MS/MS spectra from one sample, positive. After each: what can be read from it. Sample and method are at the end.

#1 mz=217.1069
155.070 999 C8H11O3+ (loss of C2H6O2)
217.107 862 precursor
173.081 762 C8H13O4+ (loss of C2H4O)
111.044 553 C6H7O2+
83.049 209 C5H7O+
129.054 185 C6H9O3+ (loss of C4H8O2)
101.060 154 C5H9O2+
89.060 153 C4H9O2+
156.074 110
55.055 83 C4H7+
199.096 76 C10H15O4+ (loss of H2O)
174.085 64
127.075 58 C7H11O2+ (loss of C3H6O3)
112.048 51
85.065 40 C5H9O+
83.086 40 C6H11+
Annotation: Ion formula C10H17O5+; adduct and structure open. Estimated probability 0.99. Eluted at 6.9 min.

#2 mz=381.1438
381.144 999 precursor
363.133 109 C21H19N2O4+ (loss of H2O)
321.124 73 C19H17N2O3+ (loss of C2H4O2)
305.128 60 C19H17N2O2+ (loss of C2H4O3)
223.087 34 C14H11N2O+
349.117 30 C20H17N2O4+ (loss of CH4O)
307.106 26
364.134 25
306.132 24
303.115 22
216.814 20
84.971 18
Annotation: Likely formula C21H20N2O5 ([M+H]+, ion C21H21N2O5+). Estimated probability 0.93. Eluted at 6.9 min.
Chance of each structure for C21H20N2O5 [M+H]+: CCC(O)(C(=O)OC)c1cc2n(c(=O)c1CO)Cc1cc3ccccc3nc1-2: 9%; COC(=O)C1=COC(C)C(CO)C1C(=O)c1nccc2c1[nH]c1ccccc12 (in silico): 5%; CCC(O)(C=O)c1cc2n(c(=O)c1COC)Cc1cc3c(O)cccc3nc1-2: 3%; something else: 83%

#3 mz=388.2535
89.060 999 C4H9O2+ from *CCOCCO
371.227 583 C16H35O9+ (loss of NH3)
133.086 493 C6H13O3+ from *CCOCCOCCO
177.112 149 C8H17O4+ from *CCOCCOCCOCCO
372.231 113
90.063 51
388.254 50 precursor
134.089 41
87.044 41 C4H7O2+
Annotation: Octaethylene glycol, OCCOCCOCCOCCOCCOCCOCCOCCO; C16H34O9, [M+NH4]+. No standard was run. Estimated probability 0.91. Eluted at 7.0 min.
Chance of each structure for C16H34O9 [M+NH4]+: Octaethylene glycol, OCCOCCOCCOCCOCCOCCOCCOCCO: 91%; something else: 9%

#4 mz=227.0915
209.081 999 C11H13O4+ (loss of H2O)
227.091 952 precursor
121.065 524 C8H9O+
162.007 402
149.060 390 C9H9O2+ (loss of C2H6O3)
127.039 381 C6H7O3+
181.086 365 C10H13O3+ (loss of CH2O2)
90.977 266
84.960 265
93.070 263 C7H9+
225.109 225
105.070 215 C8H9+
197.081 181 C10H13O4+ (loss of CH2O)
177.055 172 C10H9O3+ (loss of CH6O2)
212.056 171
109.065 163 C7H9O+
69.034 157 C4H5O+
151.075 153 C9H11O2+ (loss of C2H4O3)
101.060 152 C5H9O2+
133.065 133 C9H9O+ (loss of C2H6O4)
59.050 130 C3H7O+
72.081 128
167.071 127 C9H11O3+ (loss of C2H4O2)
95.085 124 C7H11+
169.085 119 C9H13O3+ (loss of C2H2O2)
211.096 116
155.070 105 C8H11O3+ (loss of C3H4O2)
195.066 96 C10H11O4+ (loss of CH4O)
210.082 93
107.086 91 C8H11+
79.054 88 C6H7+
81.070 79 C6H9+
96.081 78
199.060 76 C9H11O5+ (loss of C2H4)
101.950 72
97.065 71 C6H9O+
Annotation: Likely formula C11H14O5 ([M+H]+, ion C11H15O5+). Estimated probability 0.94. Eluted at 7.2 min.
Chance of each structure for C11H14O5 [M+H]+: COC(=O)C1=COC(O)C2C1CC1OC12C: 8%; Genipin, COC(=O)C1=COC(O)C2C(CO)=CCC12: 4%; something else: 88%

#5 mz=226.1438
110.096 999 C7H12N+
226.144 915 precursor
56.050 241 C3H6N+
168.102 176 C9H14NO2+ (loss of C3H6O)
194.118 112 C11H16NO2+ (loss of CH4O)
171.102 77 C9H15O3+ (loss of C3H5N)
139.075 73 C8H11O2+ (loss of C4H9NO)
111.100 63
162.007 59
108.081 50 C7H10N+
154.086 48 C8H12NO2+ (loss of C4H8O)
84.960 47
90.977 42
115.039 41 C5H7O3+
Annotation: Likely formula C12H19NO3 ([M+H]+, ion C12H20NO3+). Estimated probability 0.90. Eluted at 7.3 min.

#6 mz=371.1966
371.196 999 precursor
160.076 367 C10H10NO+
339.171 124 C20H23N2O3+ (loss of CH4O)
353.187 115 C21H25N2O3+ (loss of H2O)
194.117 46 C11H16NO2+
161.079 38
132.081 30 C9H10N+
134.097 29 C9H12N+
212.128 28 C11H18NO3+
89.060 27
354.185 21
133.086 19
311.175 18 C19H23N2O2+ (loss of C2H4O2)
214.141 18
124.087 17
365.724 17
260.044 17
325.995 16
296.867 16
Annotation: Likely formula C21H26N2O4 ([M+H]+, ion C21H27N2O4+). Estimated probability 0.92. Eluted at 7.4 min.
Chance of each structure for C21H26N2O4 [M+H]+: COC(=O)C1C(O)CCC2CN3CCc4c([nH]c5ccc(O)cc45)C3CC21: 6%; COC(=O)C1C(O)CCC2CN3CCc4c(n(O)c5ccccc45)C3CC21: 4%; something else: 90%

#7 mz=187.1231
170.096 999 C12H12N+ (loss of NH3)
158.096 596 C11H12N+ (loss of CH3N)
144.081 181 C10H10N+ (loss of C2H5N)
171.100 146
187.124 136 precursor
88.022 113
84.960 90
159.100 66
72.081 52 C4H10N+
83.086 40 C6H11+
Annotation: Likely formula C12H14N2 ([M+H]+, ion C12H15N2+). Estimated probability 0.96. Eluted at 7.7 min.
Chance of each structure for C12H14N2 [M+H]+: Tetrahydroharman, CC1NCCc2c1[nH]c1ccccc21: 30%; 1-methyl-2,3,4,5-tetrahydro-1H-pyrido[4,3-b]indole, CC1NCCc2[nH]c3ccccc3c21: 6%; CC1NCCc2c[nH]c3cccc1c23: 3%; something else: 61%

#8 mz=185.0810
155.070 999 C8H11O3+ (loss of CH2O)
153.054 462 C8H9O3+ (loss of CH4O)
111.044 390 C6H7O2+ (loss of C3H6O2)
185.081 211 precursor
84.960 200
125.060 198 C7H9O2+ (loss of C2H4O2)
83.049 155 C5H7O+
154.062 147 C8H10O3+•
129.055 134 C6H9O3+ (loss of C3H4O)
115.075 97 C6H11O2+ (loss of C3H2O2)
99.081 89 C6H11O+ (loss of C3H2O3)
55.055 88 C4H7+
101.060 87 C5H9O2+ (loss of C4H4O2)
127.075 73 C7H11O2+ (loss of C2H2O2)
73.065 67 C4H9O+
169.050 65 C8H9O4+ (loss of CH4)
103.039 63 C4H7O3+ (loss of C5H6O)
89.023 61 C3H5O3+ (loss of C6H8O)
102.970 50
143.997 47
170.096 41
Annotation: Ion formula C9H13O4+; adduct and structure open. Estimated probability 0.99. Eluted at 7.7 min.

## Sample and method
Species: Mitragyna speciosa
Instrument: Q Exactive Plus
Material: leaf
Strain: red vein
Method: positive mode, Q Exactive Plus
Project: Mitragyna speciosa alkaloid fraction from MeOH crude extract
Keywords: Natural Product
